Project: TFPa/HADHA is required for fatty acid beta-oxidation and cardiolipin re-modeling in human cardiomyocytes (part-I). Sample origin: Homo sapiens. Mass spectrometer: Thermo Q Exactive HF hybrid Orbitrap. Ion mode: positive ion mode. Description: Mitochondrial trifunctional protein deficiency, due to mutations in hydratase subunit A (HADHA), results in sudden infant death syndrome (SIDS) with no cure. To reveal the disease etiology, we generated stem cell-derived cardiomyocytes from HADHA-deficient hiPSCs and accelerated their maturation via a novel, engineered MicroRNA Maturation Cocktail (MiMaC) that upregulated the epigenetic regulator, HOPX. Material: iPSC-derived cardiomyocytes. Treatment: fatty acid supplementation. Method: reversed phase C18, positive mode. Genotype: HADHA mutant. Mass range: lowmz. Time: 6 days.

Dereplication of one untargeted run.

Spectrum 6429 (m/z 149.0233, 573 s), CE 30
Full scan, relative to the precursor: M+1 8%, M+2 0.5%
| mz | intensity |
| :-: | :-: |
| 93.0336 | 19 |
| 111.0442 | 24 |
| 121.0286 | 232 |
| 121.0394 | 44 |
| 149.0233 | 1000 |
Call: The ion is C8H5O3+. Confidence 1.00.
Peak assignments: 93.0336 C6H5O+ loss of C2O2; 121.0286 C7H5O2+ loss of CO; 149.0233 precursor

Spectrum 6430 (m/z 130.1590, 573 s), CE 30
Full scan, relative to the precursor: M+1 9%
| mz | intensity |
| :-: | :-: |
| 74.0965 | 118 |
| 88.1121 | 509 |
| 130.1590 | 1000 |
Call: The ion is C8H20N+. Likely class: Organonitrogen compounds. Confidence 1.00.
Peak assignments: 74.0965 C4H12N+ loss of C4H8; 88.1121 C5H14N+ loss of C3H6; 130.1590 precursor

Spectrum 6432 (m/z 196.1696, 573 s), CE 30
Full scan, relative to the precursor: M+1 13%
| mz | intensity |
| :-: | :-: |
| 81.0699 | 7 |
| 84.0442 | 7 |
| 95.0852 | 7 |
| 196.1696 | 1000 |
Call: The ion is C12H22NO+. Confidence 1.00.
Peak assignments: 81.0699 C6H9+; 84.0442 C4H6NO+; 95.0852 C7H11+; 196.1696 precursor

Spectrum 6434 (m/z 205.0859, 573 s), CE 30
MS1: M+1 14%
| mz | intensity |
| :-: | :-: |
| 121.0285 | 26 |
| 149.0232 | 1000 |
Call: The ion is C12H13O3+. Confidence 0.97.
Peak assignments: 149.0232 C8H5O3+ loss of C4H8

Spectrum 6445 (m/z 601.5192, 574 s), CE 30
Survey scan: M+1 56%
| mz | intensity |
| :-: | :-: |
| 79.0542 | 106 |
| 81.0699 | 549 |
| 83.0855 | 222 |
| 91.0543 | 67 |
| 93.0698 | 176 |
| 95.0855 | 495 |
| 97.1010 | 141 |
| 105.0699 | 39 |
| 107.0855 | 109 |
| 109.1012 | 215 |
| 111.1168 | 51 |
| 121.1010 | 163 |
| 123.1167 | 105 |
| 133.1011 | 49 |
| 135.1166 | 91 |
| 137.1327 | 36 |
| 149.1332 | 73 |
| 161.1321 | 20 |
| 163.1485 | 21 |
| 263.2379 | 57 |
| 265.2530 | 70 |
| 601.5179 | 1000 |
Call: Likely formula C39H70O5 ([M+H-H2O]+, ion C39H69O4+). Likely class: Glycerolipids. Confidence 0.95.
Peak assignments: 79.0542 C6H7+; 81.0699 C6H9+; 83.0855 C6H11+; 91.0543 C7H7+; 93.0698 C7H9+; 95.0855 C7H11+; 97.1010 C7H13+; 105.0699 C8H9+; 107.0855 C8H11+; 109.1012 C8H13+; 111.1168 C8H15+; 121.1010 C9H13+; 123.1167 C9H15+; 133.1011 C10H13+; 135.1166 C10H15+; 137.1327 C10H17+; 149.1332 C11H17+; 265.2530 C18H33O+; 601.5179 precursor

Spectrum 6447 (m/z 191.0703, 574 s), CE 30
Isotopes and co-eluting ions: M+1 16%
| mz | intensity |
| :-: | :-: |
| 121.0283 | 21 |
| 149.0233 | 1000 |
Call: The ion is C11H11O3+. Confidence 0.99.
Peak assignments: 149.0233 C8H5O3+ loss of C3H6
Ranked candidates for C11H12O4 [M+H-H2O]+: 2-propoxycarbonylbenzoic acid, CCCOC(=O)c1ccccc1C(=O)O (0.40); not listed (0.60)

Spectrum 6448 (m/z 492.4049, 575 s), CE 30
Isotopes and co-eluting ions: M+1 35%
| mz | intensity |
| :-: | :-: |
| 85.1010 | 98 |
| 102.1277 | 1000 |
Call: Tentative composition C30H54NO4+. Confidence 0.72.
Peak assignments: 85.1010 C6H13+; 102.1277 C6H16N+

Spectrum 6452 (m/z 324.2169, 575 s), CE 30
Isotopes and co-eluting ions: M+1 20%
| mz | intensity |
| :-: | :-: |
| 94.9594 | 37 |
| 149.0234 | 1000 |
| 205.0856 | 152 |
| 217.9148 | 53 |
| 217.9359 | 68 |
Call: The ion is C18H30NO4+. Likely class: Benzene and substituted derivatives. Confidence 0.99.
Peak assignments: 149.0234 C8H5O3+
Ranked candidates for C18H26O4 [M+NH4]+: Dipentyl phthalate, CCCCCOC(=O)c1ccccc1C(=O)OCCCCC (0.10); not listed (0.90)
